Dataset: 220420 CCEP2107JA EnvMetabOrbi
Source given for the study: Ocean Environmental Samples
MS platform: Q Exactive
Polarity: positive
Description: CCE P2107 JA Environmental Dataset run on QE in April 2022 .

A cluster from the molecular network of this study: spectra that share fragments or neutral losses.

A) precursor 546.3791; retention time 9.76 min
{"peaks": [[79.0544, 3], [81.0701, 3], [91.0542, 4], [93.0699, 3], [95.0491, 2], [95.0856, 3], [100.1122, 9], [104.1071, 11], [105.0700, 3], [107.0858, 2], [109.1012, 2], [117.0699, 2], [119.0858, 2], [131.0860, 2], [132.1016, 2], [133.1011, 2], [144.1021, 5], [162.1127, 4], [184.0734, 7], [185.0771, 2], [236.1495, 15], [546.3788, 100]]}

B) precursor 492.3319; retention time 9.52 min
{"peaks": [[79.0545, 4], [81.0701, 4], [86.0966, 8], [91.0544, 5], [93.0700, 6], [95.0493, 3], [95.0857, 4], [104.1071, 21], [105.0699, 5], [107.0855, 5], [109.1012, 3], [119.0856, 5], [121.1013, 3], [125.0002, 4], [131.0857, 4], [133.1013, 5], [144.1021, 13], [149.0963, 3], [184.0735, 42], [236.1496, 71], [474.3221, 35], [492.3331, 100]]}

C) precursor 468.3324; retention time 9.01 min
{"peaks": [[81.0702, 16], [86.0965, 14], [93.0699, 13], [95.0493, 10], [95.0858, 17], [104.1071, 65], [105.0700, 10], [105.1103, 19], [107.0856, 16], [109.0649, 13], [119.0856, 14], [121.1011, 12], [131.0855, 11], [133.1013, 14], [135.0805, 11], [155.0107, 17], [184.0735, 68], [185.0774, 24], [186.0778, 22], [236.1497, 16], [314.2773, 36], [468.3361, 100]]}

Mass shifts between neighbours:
B to A: +54.0471, +C4H6
C to A: +78.0467, +C6H6

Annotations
B: Fragments are those of a lyso-DGTS or lyso-DGTA betaine lipid. Mass fits LDGTS 18:5, C28H45NO6, as [M+H]+.
A: lyso-DGTS or lyso-DGTA betaine lipid; LDGTS 22:6; C32H51NO6; [M+H]+.
C: lyso-DGTS or lyso-DGTA betaine lipid; LDGTS 16:3; C26H45NO6; [M+H]+.
